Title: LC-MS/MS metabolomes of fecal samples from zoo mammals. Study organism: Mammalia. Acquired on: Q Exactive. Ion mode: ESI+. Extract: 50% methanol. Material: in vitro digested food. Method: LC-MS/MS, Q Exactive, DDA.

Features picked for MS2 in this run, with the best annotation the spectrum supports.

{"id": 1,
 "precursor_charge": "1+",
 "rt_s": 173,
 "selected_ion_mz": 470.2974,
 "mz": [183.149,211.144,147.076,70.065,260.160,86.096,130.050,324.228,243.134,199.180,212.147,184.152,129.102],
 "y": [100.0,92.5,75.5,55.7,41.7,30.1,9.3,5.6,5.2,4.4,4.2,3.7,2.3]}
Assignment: Ion C22H40N5O6+, likely [M+H]+ of C22H39N5O6; structure open. (p = 0.97).
Peaks: 70.065 = C4H8N+; 86.096 = C5H12N+; 130.050 = C5H8NO3+; 147.076 = C5H11N2O3+; 183.149 = C10H19N2O+; 199.180 = C11H23N2O+; 211.144 = C11H19N2O2+; 243.134 = C11H19N2O4+; 260.160 = C11H22N3O4+; 324.228 = C17H30N3O3+

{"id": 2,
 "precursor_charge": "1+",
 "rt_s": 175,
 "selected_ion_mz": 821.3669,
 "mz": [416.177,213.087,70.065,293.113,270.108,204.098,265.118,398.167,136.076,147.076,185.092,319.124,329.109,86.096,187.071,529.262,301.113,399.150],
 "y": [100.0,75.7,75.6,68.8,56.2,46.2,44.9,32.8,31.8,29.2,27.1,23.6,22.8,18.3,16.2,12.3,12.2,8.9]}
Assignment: Ion C36H53N8O14+, likely [M+H]+ of C36H52N8O14; structure open. (p = 0.90).
Peaks: 70.065 = C4H8N+; 86.096 = C5H12N+; 136.076 = C8H10NO+; 147.076 = C5H11N2O3+; 185.092 = C8H13N2O3+; 187.071 = C7H11N2O4+; 204.098 = C7H14N3O4+; 213.087 = C9H13N2O4+; 265.118 = C13H17N2O4+; 270.108 = C11H16N3O5+; 293.113 = C14H17N2O5+

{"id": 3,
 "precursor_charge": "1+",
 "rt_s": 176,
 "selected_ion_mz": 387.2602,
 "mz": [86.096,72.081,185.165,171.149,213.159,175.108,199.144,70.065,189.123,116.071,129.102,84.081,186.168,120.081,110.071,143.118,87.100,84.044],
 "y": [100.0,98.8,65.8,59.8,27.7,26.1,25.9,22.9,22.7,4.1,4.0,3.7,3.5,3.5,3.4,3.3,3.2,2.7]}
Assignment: Ion C18H35N4O5+, likely [M+H]+ of C18H34N4O5; structure open. (p = 0.98).
Peaks: 70.065 = C4H8N+; 72.081 = C4H10N+; 86.096 = C5H12N+; 116.071 = C5H10NO2+; 129.102 = C6H13N2O+; 171.149 = C9H19N2O+; 175.108 = C7H15N2O3+; 185.165 = C10H21N2O+; 189.123 = C8H17N2O3+; 199.144 = C10H19N2O2+; 213.159 = C11H21N2O2+

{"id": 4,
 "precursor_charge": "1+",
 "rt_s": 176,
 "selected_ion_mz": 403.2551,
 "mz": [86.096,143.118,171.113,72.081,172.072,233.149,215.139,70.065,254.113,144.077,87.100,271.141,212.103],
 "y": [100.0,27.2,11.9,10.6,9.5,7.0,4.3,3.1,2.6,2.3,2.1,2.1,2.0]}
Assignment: Ion C18H35N4O6+, likely [M+H]+ of C18H34N4O6; structure open. Class: Polypeptides. (p = 0.98).
Peaks: 72.081 = C4H10N+; 86.096 = C5H12N+; 143.118 = C7H15N2O+; 171.113 = C8H15N2O2+; 172.072 = C6H10N3O3+; 215.139 = C10H19N2O3+; 233.149 = C10H21N2O4+

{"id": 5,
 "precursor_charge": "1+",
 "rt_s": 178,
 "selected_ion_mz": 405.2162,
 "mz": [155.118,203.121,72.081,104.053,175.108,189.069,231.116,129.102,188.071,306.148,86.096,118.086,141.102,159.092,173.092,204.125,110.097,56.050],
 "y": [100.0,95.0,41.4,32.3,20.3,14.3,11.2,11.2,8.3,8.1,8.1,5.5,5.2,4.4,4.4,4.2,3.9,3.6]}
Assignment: Ion C17H33N4O5S+, likely [M+H]+ of C17H32N4O5S; structure open. (p = 0.99).
Peaks: 72.081 = C4H10N+; 86.096 = C5H12N+; 104.053 = C4H10NS+; 118.086 = C5H12NO2+; 129.102 = C6H13N2O+; 141.102 = C7H13N2O+; 155.118 = C8H15N2O+; 159.092 = C10H11N2+; 173.092 = C7H13N2O3+; 175.108 = C7H15N2O3+; 188.071 = C11H10NO2+; 203.121 = C9H19N2OS+; 231.116 = C10H19N2O2S+; 306.148 = C12H24N3O4S+ (C5H9NO lost)
Chance of each structure for C17H32N4O5S [M+H]+: CSCCC(NC(=O)C(N)C(C)C)C(=O)NCC(=O)NC(C(=O)O)C(C)C (in silico): 0.17; none of these: 0.83

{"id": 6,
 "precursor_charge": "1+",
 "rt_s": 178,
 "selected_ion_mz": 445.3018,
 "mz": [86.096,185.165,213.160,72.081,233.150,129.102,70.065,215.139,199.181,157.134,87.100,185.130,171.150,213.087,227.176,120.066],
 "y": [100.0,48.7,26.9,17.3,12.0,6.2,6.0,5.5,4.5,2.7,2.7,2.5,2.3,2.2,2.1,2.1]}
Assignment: Ion C21H41N4O6+, likely [M+H]+ of C21H40N4O6; structure open. (p = 0.98).
Peaks: 70.065 = C4H8N+; 72.081 = C4H10N+; 86.096 = C5H12N+; 129.102 = C6H13N2O+; 185.165 = C10H21N2O+; 199.181 = C11H23N2O+; 213.160 = C11H21N2O2+; 215.139 = C10H19N2O3+; 233.150 = C10H21N2O4+

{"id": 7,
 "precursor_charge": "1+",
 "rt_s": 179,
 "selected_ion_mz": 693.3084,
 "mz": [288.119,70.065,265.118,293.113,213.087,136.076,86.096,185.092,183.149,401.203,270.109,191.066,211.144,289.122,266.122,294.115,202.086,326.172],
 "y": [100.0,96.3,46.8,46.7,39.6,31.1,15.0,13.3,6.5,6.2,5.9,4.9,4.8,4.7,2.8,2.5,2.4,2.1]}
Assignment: Ion C31H45N6O12+, likely [M+H]+ of C31H44N6O12; structure open. Class: Polypeptides. (p = 0.97).
Peaks: 70.065 = C4H8N+; 86.096 = C5H12N+; 136.076 = C8H10NO+; 183.149 = C10H19N2O+; 185.092 = C8H13N2O3+; 191.066 = C6H11N2O5+; 211.144 = C11H19N2O2+; 213.087 = C9H13N2O4+; 265.118 = C13H17N2O4+; 270.109 = C11H16N3O5+; 288.119 = C11H18N3O6+; 293.113 = C14H17N2O5+

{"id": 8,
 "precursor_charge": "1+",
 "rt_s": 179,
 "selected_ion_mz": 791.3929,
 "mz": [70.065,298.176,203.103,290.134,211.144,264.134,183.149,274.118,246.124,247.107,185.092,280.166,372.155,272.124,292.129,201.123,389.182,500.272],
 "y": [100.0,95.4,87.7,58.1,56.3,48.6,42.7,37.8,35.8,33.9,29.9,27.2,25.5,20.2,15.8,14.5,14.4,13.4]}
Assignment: Ion C36H55N8O12+, likely [M+H]+ of C36H54N8O12; structure open. (p = 0.98).
Peaks: 70.065 = C4H8N+; 183.149 = C10H19N2O+; 185.092 = C8H13N2O3+; 201.123 = C9H17N2O3+; 203.103 = C8H15N2O4+; 211.144 = C11H19N2O2+; 246.124 = C13H16N3O2+; 247.107 = C13H15N2O3+; 264.134 = C13H18N3O3+; 272.124 = C11H18N3O5+; 274.118 = C14H16N3O3+; 280.166 = C14H22N3O3+; 290.134 = C11H20N3O6+; 292.129 = C14H18N3O4+; 298.176 = C14H24N3O4+; 372.155 = C19H22N3O5+; 500.272 = C22H38N5O8+
Chance of each structure for C36H54N8O12 [M+H]+: CC(C)CC(NC(=O)C1CCCN1C(=O)C(Cc1ccc(O)cc1)NC(=O)C(N)CCC(N)=O)C(=O)NC(CO)C(=O)N1CCCC1C(=O)NC(CO)C(=O)O (in silico): 0.08; CCC(C)C(NC(=O)C1CCCN1C(=O)C(Cc1ccc(O)cc1)NC(=O)C(N)CCC(N)=O)C(=O)NC(CO)C(=O)N1CCCC1C(=O)NC(CO)C(=O)O (in silico): 0.04; none of these: 0.88

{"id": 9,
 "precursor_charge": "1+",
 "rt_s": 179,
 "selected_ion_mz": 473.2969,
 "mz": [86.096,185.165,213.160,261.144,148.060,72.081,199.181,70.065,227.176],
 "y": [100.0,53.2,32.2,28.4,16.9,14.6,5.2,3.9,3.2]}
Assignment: Ion C22H41N4O7+, likely [M+H]+ of C22H40N4O7; structure open. (p = 0.99).
Peaks: 72.081 = C4H10N+; 86.096 = C5H12N+; 148.060 = C5H10NO4+; 185.165 = C10H21N2O+; 199.181 = C11H23N2O+; 213.160 = C11H21N2O2+; 261.144 = C11H21N2O5+

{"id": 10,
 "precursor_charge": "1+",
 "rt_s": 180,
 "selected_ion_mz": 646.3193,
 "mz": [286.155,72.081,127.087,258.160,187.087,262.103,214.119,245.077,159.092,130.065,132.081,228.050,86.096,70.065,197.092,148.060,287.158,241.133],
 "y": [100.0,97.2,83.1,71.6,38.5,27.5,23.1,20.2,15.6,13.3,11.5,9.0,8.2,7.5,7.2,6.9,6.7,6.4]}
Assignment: Ion C30H44N7O9+, likely [M+H]+ of C30H43N7O9; structure open. Class: Polypeptides. (p = 1.00).
Peaks: 70.065 = C4H8N+; 72.081 = C4H10N+; 86.096 = C5H12N+; 127.087 = C6H11N2O+; 130.065 = C9H8N+; 132.081 = C9H10N+; 148.060 = C5H10NO4+; 159.092 = C10H11N2+; 187.087 = C11H11N2O+; 197.092 = C9H13N2O3+; 214.119 = C9H16N3O3+; 228.050 = C9H10NO6+; 241.133 = C15H17N2O+; 245.077 = C9H13N2O6+; 258.160 = C15H20N3O+; 262.103 = C9H16N3O6+; 286.155 = C16H20N3O2+
Chance of each structure for C30H43N7O9 [M+H]+: CC(C)C(N)C(=O)NC(Cc1c[nH]c2ccccc12)C(=O)NC(C(=O)NC(CC(N)=O)C(=O)NC(CCC(=O)O)C(=O)O)C(C)C (in silico): 0.21; none of these: 0.79

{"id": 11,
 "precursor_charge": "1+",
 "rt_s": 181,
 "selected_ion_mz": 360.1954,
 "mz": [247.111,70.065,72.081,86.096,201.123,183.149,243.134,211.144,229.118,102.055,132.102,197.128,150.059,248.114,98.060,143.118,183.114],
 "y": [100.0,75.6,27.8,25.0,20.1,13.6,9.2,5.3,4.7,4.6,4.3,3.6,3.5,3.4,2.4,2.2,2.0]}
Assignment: Ion C16H30N3O4S+, likely [M+H]+ of C16H29N3O4S; structure open. (p = 0.98).
Peaks: 70.065 = C4H8N+; 72.081 = C4H10N+; 86.096 = C5H12N+; 102.055 = C4H8NO2+; 132.102 = C6H14NO2+; 183.149 = C10H19N2O+; 201.123 = C9H17N2O3+; 211.144 = C11H19N2O2+; 229.118 = C10H17N2O4+; 243.134 = C11H19N2O4+; 247.111 = C10H19N2O3S+

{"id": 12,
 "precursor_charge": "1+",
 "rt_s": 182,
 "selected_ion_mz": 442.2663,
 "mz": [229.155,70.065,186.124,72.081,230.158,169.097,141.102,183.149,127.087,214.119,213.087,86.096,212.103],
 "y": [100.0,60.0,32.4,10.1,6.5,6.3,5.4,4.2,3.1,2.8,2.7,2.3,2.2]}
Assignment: Ion C20H36N5O6+, likely [M+H]+ of C20H35N5O6; structure open. (p = 0.98).
Peaks: 70.065 = C4H8N+; 72.081 = C4H10N+; 141.102 = C7H13N2O+; 169.097 = C8H13N2O2+; 183.149 = C10H19N2O+; 186.124 = C8H16N3O2+; 229.155 = C11H21N2O3+
Chance of each structure for C20H35N5O6 [M+H]+: CCC(C)C(NC(=O)C1CCCN1C(=O)C(NC(=O)C(N)CC(N)=O)C(C)C)C(=O)O (in silico): 0.12; CC(C)CC(NC(=O)C1CCCN1C(=O)C(NC(=O)C(N)CC(N)=O)C(C)C)C(=O)O (in silico): 0.06; none of these: 0.82

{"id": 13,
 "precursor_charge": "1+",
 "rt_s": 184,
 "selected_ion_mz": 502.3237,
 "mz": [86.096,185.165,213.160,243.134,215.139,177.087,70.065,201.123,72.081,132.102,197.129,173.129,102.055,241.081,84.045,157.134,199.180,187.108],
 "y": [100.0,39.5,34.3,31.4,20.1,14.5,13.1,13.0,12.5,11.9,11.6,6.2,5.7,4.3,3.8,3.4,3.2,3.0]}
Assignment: Ion formula C23H44N5O7+; adduct and structure open. (p = 0.97).
Peaks: 70.065 = C4H8N+; 72.081 = C4H10N+; 86.096 = C5H12N+; 102.055 = C4H8NO2+; 132.102 = C6H14NO2+; 173.129 = C8H17N2O2+; 177.087 = C6H13N2O4+; 185.165 = C10H21N2O+; 197.129 = C10H17N2O2+; 201.123 = C9H17N2O3+; 213.160 = C11H21N2O2+; 215.139 = C10H19N2O3+; 243.134 = C11H19N2O4+

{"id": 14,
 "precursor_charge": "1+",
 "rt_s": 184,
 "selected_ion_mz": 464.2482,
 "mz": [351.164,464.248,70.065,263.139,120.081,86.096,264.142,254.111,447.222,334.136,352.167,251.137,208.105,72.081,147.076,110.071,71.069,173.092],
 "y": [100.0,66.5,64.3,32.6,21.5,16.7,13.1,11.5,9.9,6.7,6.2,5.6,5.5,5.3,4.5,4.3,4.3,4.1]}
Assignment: Ion C20H35N5NaO6+, likely [M+Na]+ of C20H35N5O6; structure open. (p = 0.97).
Peaks: 70.065 = C4H8N+; 72.081 = C4H10N+; 86.096 = C5H12N+; 110.071 = C5H8N3+; 120.081 = C8H10N+; 147.076 = C5H11N2O3+; 173.092 = C7H13N2O3+; 208.105 = C8H15N3NaO2+; 251.137 = C11H20N2NaO3+; 254.111 = C9H17N3NaO4+; 263.139 = C14H19N2O3+; 334.136 = C14H21N3NaO5+; 351.164 = C14H24N4NaO5+; 447.222 = C20H32N4NaO6+ (NH3 lost); 464.248 = precursor

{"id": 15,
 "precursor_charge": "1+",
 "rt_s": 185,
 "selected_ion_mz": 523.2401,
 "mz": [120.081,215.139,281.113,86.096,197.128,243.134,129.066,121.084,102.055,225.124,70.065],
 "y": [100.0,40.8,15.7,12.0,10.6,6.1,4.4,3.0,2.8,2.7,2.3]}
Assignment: Ion formula C24H35N4O9+; adduct and structure open. Class: Polypeptides. (p = 1.00).
Peaks: 86.096 = C5H12N+; 120.081 = C8H10N+; 129.066 = C5H9N2O2+; 197.128 = C10H17N2O2+; 215.139 = C10H19N2O3+; 243.134 = C11H19N2O4+; 281.113 = C13H17N2O5+

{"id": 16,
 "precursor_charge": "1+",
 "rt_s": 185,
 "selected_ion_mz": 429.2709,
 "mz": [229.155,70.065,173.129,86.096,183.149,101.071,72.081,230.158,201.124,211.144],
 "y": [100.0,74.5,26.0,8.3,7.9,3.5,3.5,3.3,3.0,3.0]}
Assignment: Ion C20H37N4O6+, likely [M+H]+ of C20H36N4O6; structure open. (p = 0.98).
Peaks: 70.065 = C4H8N+; 86.096 = C5H12N+; 173.129 = C8H17N2O2+; 183.149 = C10H19N2O+; 229.155 = C11H21N2O3+
Chance of each structure for C20H36N4O6 [M+H]+: CCC(C)C(NC(=O)C1CCCN1C(=O)C(NC(=O)C(N)C(C)O)C(C)C)C(=O)O (in silico): 0.09; CC(C)CC(NC(=O)C1CCCN1C(=O)C(NC(=O)C(N)C(C)O)C(C)C)C(=O)O (in silico): 0.03; none of these: 0.88

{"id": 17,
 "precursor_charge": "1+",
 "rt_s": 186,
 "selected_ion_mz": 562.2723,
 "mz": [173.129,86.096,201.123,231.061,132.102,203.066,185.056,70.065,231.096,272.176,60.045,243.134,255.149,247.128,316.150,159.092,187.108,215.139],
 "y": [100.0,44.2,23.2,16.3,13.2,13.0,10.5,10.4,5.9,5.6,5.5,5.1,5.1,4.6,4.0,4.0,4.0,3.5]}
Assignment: Ion C23H40N5O11+, likely [M+H]+ of C23H39N5O11; structure open. (p = 0.98).
Peaks: 60.045 = C2H6NO+; 70.065 = C4H8N+; 86.096 = C5H12N+; 132.102 = C6H14NO2+; 173.129 = C8H17N2O2+; 185.056 = C7H9N2O4+; 201.123 = C9H17N2O3+; 203.066 = C7H11N2O5+; 231.061 = C8H11N2O6+; 243.134 = C11H19N2O4+; 247.128 = C10H19N2O5+; 255.149 = C16H19N2O+; 272.176 = C16H22N3O+; 316.150 = C13H22N3O6+

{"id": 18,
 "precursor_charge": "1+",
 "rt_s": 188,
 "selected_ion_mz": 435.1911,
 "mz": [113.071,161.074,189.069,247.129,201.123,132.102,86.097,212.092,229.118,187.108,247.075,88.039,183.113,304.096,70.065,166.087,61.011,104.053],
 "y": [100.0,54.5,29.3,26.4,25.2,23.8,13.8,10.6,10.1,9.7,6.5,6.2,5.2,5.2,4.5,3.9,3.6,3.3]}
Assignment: Ion C17H31N4O7S+, likely [M+H]+ of C17H30N4O7S; structure open. Class: Polypeptides. (p = 1.00).
Peaks: 70.065 = C4H8N+; 86.097 = C5H12N+; 88.039 = C3H6NO2+; 113.071 = C5H9N2O+; 132.102 = C6H14NO2+; 161.074 = C6H13N2OS+; 183.113 = C9H15N2O2+; 187.108 = C8H15N2O3+; 201.123 = C9H17N2O3+; 212.092 = C10H14NO4+; 229.118 = C10H17N2O4+; 247.075 = C9H15N2O4S+; 247.129 = C10H19N2O5+; 304.096 = C11H18N3O5S+
Chance of each structure for C17H30N4O7S [M+H]+: CSCCC(NC(=O)CN)C(=O)NC(CC(=O)O)C(=O)NC(CC(C)C)C(=O)O (in silico): 0.13; CCC(C)C(NC(=O)C(CC(=O)O)NC(=O)C(CCSC)NC(=O)CN)C(=O)O (in silico): 0.03; none of these: 0.84

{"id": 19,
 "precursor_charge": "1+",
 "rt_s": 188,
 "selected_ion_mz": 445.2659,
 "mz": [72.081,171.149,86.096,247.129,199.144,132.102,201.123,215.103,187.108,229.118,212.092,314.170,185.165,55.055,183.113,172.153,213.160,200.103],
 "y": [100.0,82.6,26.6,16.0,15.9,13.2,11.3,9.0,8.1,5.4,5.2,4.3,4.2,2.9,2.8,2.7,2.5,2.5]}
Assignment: Ion C20H37N4O7+, likely [M+H]+ of C20H36N4O7; structure open. (p = 0.98).
Peaks: 72.081 = C4H10N+; 86.096 = C5H12N+; 132.102 = C6H14NO2+; 171.149 = C9H19N2O+; 185.165 = C10H21N2O+; 187.108 = C8H15N2O3+; 199.144 = C10H19N2O2+; 201.123 = C9H17N2O3+; 212.092 = C10H14NO4+; 215.103 = C9H15N2O4+; 229.118 = C10H17N2O4+; 247.129 = C10H19N2O5+; 314.170 = C14H24N3O5+
Chance of each structure for C20H36N4O7 [M+H]+: CCC(C)C(NC(=O)C(CC(=O)O)NC(=O)C(NC(=O)C(N)C(C)C)C(C)C)C(=O)O (in silico): 0.09; CCC(C)C(NC(=O)C(NC(=O)C(N)C(C)C)C(C)C)C(=O)NC(CC(=O)O)C(=O)O: 0.06; CC(C)CC(NC(=O)C(CC(=O)O)NC(=O)C(NC(=O)C(N)C(C)C)C(C)C)C(=O)O (in silico): 0.05; none of these: 0.80

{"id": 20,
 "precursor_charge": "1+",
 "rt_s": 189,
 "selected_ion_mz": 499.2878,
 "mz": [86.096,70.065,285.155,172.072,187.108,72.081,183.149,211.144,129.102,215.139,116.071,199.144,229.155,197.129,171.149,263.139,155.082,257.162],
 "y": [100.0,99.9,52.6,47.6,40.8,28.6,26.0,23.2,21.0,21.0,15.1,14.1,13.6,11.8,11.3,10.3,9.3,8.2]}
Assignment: Ion C22H39N6O7+, likely [M+H]+ of C22H38N6O7; structure open. Class: Carboxylic acids and derivatives. (p = 0.98).
Peaks: 70.065 = C4H8N+; 72.081 = C4H10N+; 86.096 = C5H12N+; 116.071 = C5H10NO2+; 129.102 = C6H13N2O+; 155.082 = C7H11N2O2+; 171.149 = C9H19N2O+; 172.072 = C6H10N3O3+; 183.149 = C10H19N2O+; 187.108 = C8H15N2O3+; 197.129 = C10H17N2O2+; 199.144 = C10H19N2O2+; 211.144 = C11H19N2O2+; 215.139 = C10H19N2O3+; 229.155 = C11H21N2O3+; 263.139 = C14H19N2O3+; 285.155 = C12H21N4O4+

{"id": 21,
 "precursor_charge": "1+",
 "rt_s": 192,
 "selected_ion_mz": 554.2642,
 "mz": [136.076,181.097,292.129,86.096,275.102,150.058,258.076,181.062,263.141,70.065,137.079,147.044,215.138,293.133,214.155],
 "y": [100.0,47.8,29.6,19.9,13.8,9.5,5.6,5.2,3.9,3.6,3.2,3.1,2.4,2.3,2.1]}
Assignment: Ion formula C25H40N5O7S+; adduct and structure open. Class: Polypeptides. (p = 1.00).
Peaks: 86.096 = C5H12N+; 136.076 = C8H10NO+; 150.058 = C5H12NO2S+; 181.097 = C9H13N2O2+; 292.129 = C14H18N3O4+

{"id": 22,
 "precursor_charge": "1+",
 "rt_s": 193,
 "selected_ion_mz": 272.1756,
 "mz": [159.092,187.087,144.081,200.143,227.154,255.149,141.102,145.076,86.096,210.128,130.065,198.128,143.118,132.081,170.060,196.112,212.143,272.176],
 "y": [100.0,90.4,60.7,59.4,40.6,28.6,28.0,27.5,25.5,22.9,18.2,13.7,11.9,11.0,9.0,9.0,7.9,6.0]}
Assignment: Ion formula C16H22N3O+; adduct and structure open. (p = 0.94).
Peaks: 86.096 = C5H12N+; 130.065 = C9H8N+; 132.081 = C9H10N+; 141.102 = C7H13N2O+; 143.118 = C7H15N2O+; 144.081 = C10H10N+; 145.076 = C9H9N2+; 159.092 = C10H11N2+; 170.060 = C11H8NO+; 187.087 = C11H11N2O+ (C5H11N lost); 196.112 = C14H14N+ (C2H8N2O lost); 198.128 = C14H16N+ (C2H6N2O lost); 200.143 = C14H18N+ (C2H4N2O lost); 210.128 = C15H16N+ (CH6N2O lost); 212.143 = C15H18N+ (CH4N2O lost); 227.154 = C15H19N2+ (CH3NO lost); 255.149 = C16H19N2O+ (NH3 lost); 272.176 = precursor

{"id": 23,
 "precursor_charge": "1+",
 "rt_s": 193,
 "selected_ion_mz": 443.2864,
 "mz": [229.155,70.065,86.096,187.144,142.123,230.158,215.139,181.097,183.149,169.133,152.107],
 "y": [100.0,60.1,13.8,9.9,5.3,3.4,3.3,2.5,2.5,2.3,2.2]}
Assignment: Ion C21H39N4O6+, likely [M+H]+ of C21H38N4O6; structure open. (p = 0.99).
Peaks: 70.065 = C4H8N+; 86.096 = C5H12N+; 142.123 = C8H16NO+; 187.144 = C9H19N2O2+; 229.155 = C11H21N2O3+

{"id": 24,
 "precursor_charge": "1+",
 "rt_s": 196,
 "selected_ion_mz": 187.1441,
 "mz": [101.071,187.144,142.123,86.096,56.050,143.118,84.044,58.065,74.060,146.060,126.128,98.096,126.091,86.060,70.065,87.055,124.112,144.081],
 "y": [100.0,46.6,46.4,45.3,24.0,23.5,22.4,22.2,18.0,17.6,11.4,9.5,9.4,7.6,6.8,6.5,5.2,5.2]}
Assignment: Ion formula C9H19N2O2+; adduct and structure open. Possibly formed in the source. (p = 0.99).
Peaks: 56.050 = C3H6N+; 58.065 = C3H8N+; 70.065 = C4H8N+; 74.060 = C3H8NO+; 84.044 = C4H6NO+; 86.060 = C4H8NO+; 86.096 = C5H12N+; 87.055 = C3H7N2O+; 98.096 = C6H12N+ (C3H7NO2 lost); 101.071 = C4H9N2O+ (C5H10O lost); 124.112 = C8H14N+ (CH5NO2 lost); 126.091 = C7H12NO+ (C2H7NO lost); 126.128 = C8H16N+ (CH3NO2 lost); 142.123 = C8H16NO+ (CH3NO lost); 143.118 = C7H15N2O+ (C2H4O lost); 187.144 = precursor

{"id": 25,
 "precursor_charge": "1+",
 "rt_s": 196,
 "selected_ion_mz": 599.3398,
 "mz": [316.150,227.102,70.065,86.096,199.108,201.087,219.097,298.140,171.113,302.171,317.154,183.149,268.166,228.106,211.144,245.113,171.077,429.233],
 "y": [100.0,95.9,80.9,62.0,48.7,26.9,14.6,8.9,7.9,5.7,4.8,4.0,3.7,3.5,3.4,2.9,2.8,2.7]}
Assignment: Ion formula C27H47N6O9+; adduct and structure open. Class: Polypeptides. (p = 0.99).
Peaks: 70.065 = C4H8N+; 86.096 = C5H12N+; 171.113 = C8H15N2O2+; 199.108 = C9H15N2O3+; 201.087 = C8H13N2O4+; 219.097 = C8H15N2O5+; 227.102 = C10H15N2O4+; 298.140 = C13H20N3O5+; 302.171 = C13H24N3O5+; 316.150 = C13H22N3O6+

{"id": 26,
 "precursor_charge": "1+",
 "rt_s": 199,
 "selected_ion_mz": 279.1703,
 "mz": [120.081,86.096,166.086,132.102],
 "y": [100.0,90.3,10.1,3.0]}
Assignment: Ion formula C15H23N2O3+; adduct and structure open. Class: Carboxylic acids and derivatives. Possibly formed in the source. (p = 1.00).
Peaks: 86.096 = C5H12N+; 120.081 = C8H10N+; 166.086 = C9H12NO2+

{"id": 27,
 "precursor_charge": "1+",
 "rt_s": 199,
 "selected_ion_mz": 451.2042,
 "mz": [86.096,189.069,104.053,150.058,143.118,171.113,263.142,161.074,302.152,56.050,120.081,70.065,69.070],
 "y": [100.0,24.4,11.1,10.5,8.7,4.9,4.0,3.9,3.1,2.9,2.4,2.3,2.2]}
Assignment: Ion C18H35N4O5S2+, likely [M+H]+ of C18H34N4O5S2; structure open. Class: Polypeptides. (p = 0.99).
Peaks: 86.096 = C5H12N+; 104.053 = C4H10NS+; 143.118 = C7H15N2O+; 150.058 = C5H12NO2S+; 171.113 = C8H15N2O2+
Chance of each structure for C18H34N4O5S2 [M+H]+: CCC(C)C(NC(=O)CNC(=O)C(N)CCSC)C(=O)NC(CCSC)C(=O)O (in silico): 0.12; CSCCC(N)C(=O)NCC(=O)NC(CC(C)C)C(=O)NC(CCSC)C(=O)O (in silico): 0.03; none of these: 0.85

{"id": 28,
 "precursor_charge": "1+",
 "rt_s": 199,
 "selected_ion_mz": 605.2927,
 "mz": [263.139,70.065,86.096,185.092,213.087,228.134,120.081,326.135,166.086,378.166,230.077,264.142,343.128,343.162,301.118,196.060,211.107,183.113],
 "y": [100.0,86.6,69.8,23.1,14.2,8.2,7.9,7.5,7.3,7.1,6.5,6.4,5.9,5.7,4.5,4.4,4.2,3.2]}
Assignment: Ion C28H41N6O9+, likely [M+H]+ of C28H40N6O9; structure open. Class: Polypeptides. (p = 0.98).
Peaks: 70.065 = C4H8N+; 86.096 = C5H12N+; 120.081 = C8H10N+; 166.086 = C9H12NO2+; 185.092 = C8H13N2O3+; 196.060 = C9H10NO4+; 211.107 = C10H15N2O3+; 213.087 = C9H13N2O4+; 228.134 = C10H18N3O3+; 230.077 = C8H12N3O5+; 263.139 = C14H19N2O3+; 301.118 = C16H17N2O4+; 326.135 = C14H20N3O6+; 343.162 = C14H23N4O6+; 378.166 = C18H24N3O6+
Chance of each structure for C28H40N6O9 [M+H]+: CCC(C)C(N)C(=O)NC(CC(N)=O)C(=O)NC(CC(=O)O)C(=O)N1CCCC1C(=O)NC(Cc1ccccc1)C(=O)O (in silico): 0.17; none of these: 0.83

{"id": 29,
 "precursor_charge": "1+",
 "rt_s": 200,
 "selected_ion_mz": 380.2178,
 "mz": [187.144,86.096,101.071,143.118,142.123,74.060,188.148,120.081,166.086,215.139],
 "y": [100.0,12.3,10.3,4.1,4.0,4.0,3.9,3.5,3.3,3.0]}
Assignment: Ion C19H30N3O5+, likely [M+H]+ of C19H29N3O5; structure open. Class: Polypeptides. (p = 1.00).
Peaks: 86.096 = C5H12N+; 101.071 = C4H9N2O+; 143.118 = C7H15N2O+; 187.144 = C9H19N2O2+
Chance of each structure for C19H29N3O5 [M+H]+: Thr-Ile-Phe, CCC(C)C(NC(=O)C(N)C(C)O)C(=O)NC(Cc1ccccc1)C(=O)O: 0.44; Thr-Leu-Phe, CC(C)CC(NC(=O)C(N)C(C)O)C(=O)NC(Cc1ccccc1)C(=O)O: 0.07; none of these: 0.49
